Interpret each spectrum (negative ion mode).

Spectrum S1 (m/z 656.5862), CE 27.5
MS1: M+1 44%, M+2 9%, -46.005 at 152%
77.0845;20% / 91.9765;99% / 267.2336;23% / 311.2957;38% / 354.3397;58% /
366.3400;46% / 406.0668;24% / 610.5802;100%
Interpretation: The ion is C39H78NO6-. Retention time: 14.0 min.

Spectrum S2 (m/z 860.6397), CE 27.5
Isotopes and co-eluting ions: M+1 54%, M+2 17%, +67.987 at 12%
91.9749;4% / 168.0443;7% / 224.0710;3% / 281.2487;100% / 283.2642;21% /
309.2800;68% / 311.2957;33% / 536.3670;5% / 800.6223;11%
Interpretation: Fragment formulas: 311.2957 C20H39O2-, 309.2800 C20H37O2-, 283.2642 C18H35O2-, 281.2487 C18H33O2-. Fragments are those of a phosphatidylcholine. Mass fits PC 38:1, C46H90NO8P, as [M+HCOO]-. Sum composition; the individual chains are not resolved. Retention time: 15.2 min.

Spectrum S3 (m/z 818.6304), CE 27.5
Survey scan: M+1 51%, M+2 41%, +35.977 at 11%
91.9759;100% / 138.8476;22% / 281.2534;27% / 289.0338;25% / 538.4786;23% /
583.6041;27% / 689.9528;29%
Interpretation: Lipid HexCer 40:1;O2 (C46H89NO8, [M+Cl]-); chains and positions are not fixed. Another ion of the same compound would help confirm this. Retention time: 15.4 min.

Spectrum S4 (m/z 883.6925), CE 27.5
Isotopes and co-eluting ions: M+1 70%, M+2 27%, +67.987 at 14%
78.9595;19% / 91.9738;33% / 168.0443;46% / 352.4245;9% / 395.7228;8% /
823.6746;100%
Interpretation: Assigned ions: 168.0443 C4H11NO4P-, 78.9595 O3P-. Level 3: SM 44:3;O2 | C49H95N2O6P | [M+HCOO]-. Retention time: 15.3 min.

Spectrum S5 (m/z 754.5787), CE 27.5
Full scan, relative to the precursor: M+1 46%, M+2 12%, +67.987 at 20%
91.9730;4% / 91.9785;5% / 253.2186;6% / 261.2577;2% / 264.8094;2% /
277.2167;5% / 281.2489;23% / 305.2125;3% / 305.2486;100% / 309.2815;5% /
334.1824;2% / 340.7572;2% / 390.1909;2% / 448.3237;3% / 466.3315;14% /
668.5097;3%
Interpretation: Likely formula C43H82NO7P ([M-H]-, ion C43H81NO7P-). Likely class: Glycerophospholipids. Retention time: 14.5 min.

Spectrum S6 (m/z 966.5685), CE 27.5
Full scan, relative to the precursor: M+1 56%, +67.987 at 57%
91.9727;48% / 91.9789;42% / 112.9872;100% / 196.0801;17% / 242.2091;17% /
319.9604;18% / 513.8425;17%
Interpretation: Not annotated. Retention time: 12.2 min.

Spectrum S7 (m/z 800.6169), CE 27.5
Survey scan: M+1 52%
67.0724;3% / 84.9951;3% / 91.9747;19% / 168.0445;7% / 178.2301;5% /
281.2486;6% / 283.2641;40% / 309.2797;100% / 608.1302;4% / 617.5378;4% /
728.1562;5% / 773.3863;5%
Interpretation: Fragment formulas: 309.2797 C20H37O2-, 283.2641 C18H35O2-. Likely formula C45H88NO8P ([M-H]-, ion C45H87NO8P-). Retention time: 15.1 min.

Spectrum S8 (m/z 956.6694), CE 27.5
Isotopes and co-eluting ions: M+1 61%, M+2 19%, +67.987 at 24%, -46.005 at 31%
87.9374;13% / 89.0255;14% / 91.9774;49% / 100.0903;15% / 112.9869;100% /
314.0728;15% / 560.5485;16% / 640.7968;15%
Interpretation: Not annotated. Retention time: 14.0 min.

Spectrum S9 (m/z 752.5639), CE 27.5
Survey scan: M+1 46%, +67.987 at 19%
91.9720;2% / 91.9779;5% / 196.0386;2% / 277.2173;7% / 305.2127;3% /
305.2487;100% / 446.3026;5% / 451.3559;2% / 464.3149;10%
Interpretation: Likely formula C43H80NO7P ([M-H]-, ion C43H79NO7P-). Retention time: 14.1 min.

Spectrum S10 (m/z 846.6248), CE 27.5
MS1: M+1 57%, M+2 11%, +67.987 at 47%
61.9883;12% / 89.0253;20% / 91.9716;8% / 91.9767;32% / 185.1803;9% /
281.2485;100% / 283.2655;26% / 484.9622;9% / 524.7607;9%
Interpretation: The ion is C46H89NO10P-. Retention time: 13.3 min.

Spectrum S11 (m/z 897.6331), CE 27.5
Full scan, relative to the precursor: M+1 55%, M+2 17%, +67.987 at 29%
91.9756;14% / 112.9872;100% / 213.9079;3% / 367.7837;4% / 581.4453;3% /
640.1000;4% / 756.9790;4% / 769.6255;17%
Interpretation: The ion is C47H91N2NaO10P-. Another ion of the same compound would help confirm this. Retention time: 12.7 min.

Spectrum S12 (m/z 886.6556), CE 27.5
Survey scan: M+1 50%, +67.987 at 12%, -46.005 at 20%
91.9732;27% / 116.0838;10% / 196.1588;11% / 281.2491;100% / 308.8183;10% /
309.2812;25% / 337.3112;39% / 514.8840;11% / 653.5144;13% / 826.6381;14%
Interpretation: Main product ions: 337.3112 C22H41O2-, 309.2812 C20H37O2-, 281.2491 C18H33O2-. Lipid: PC 40:2 (C48H92NO8P, [M+HCOO]-). Retention time: 15.2 min.

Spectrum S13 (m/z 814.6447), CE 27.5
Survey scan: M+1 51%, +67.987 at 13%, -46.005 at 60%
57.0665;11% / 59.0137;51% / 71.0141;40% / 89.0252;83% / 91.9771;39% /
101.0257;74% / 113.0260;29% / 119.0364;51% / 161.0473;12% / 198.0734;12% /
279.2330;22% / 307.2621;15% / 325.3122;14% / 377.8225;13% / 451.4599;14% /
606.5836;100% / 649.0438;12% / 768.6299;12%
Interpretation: The ion is C46H88NO10-. Another ion of the same compound would help confirm this. Retention time: 14.5 min.

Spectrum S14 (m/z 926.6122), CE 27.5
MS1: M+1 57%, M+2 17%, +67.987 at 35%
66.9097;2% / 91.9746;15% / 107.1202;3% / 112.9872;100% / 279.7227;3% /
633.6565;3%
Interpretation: The ion is C48H90NNaO12P-. Another ion of the same compound would help confirm this. Retention time: 13.2 min.

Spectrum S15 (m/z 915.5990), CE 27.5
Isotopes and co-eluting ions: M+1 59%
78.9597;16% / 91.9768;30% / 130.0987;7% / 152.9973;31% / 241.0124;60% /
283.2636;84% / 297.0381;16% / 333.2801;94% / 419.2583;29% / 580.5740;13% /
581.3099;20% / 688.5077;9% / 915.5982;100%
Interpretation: Fragment formulas: 581.3099 C27H50O11P-, 333.2801 C22H37O2-, 283.2636 C18H35O2-, 241.0124 C6H10O8P-, 152.9973 C3H6O5P-, 78.9597 O3P-. Lipid: PI 18:0_22:3 (C49H89O13P, [M-H]-). Double-bond positions are not determined. Retention time: 12.6 min.

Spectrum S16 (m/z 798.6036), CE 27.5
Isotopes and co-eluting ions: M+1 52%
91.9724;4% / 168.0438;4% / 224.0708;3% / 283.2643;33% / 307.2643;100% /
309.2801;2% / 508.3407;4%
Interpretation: Fragments: 508.3407 C25H51NO7P-, 307.2643 C20H35O2-, 283.2643 C18H35O2-. Likely formula C45H86NO8P ([M-H]-, ion C45H85NO8P-). Likely class: Glycerophospholipids. Retention time: 13.4 min.
Structure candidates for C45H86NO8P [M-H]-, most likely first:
  0.18 CCCCCC=CCC=CCCCCCCCCCC(=O)OC(COC(=O)CCCCCCCCCCCCCCCCC)COP(=O)(O)OCCN(C)C
  0.11 CCCCCC=CCC=CCCCCCCCCCC(=O)OCC(COP(=O)(O)OCCN(C)C)OC(=O)CCCCCCCCCCCCCCCCC
  0.71 none of these

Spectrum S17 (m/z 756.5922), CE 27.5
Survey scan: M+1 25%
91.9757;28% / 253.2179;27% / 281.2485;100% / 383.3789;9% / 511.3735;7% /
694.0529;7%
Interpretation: Fragment formulas: 511.3735 C26H56O7P-, 281.2485 C18H33O2-, 253.2179 C16H29O2-. Likely formula C43H84NO7P ([M-H]-, ion C43H83NO7P-). Retention time: 14.9 min.

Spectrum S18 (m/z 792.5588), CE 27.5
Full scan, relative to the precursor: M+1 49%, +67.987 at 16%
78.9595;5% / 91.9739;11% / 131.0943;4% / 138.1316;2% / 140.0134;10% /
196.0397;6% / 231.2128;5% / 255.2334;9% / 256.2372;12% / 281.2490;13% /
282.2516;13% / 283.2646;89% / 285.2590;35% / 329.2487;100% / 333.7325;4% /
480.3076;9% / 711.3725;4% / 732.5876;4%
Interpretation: Assigned ions: 480.3076 C23H47NO7P-, 329.2487 C22H33O2-, 285.2590 C21H33-, 283.2646 C18H35O2-, 281.2490 C18H33O2-, 255.2334 C16H31O2-. [M-H]- of PE 18:0_22:5, C45H80NO8P (rule-based lipid annotation). Retention time: 12.3 min.

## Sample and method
Species: Mus musculus
MS platform: Thermo Q Exactive Orbitrap
Run details: material: blood plasma; medium: linoleic acid-enriched diet; treatment: dimethyl fumarate; chromatography: Reversed phase; Thermo Acclaim C30 (150 x 2.1mm,3um); diet: LA; sample source: Plasma
Project: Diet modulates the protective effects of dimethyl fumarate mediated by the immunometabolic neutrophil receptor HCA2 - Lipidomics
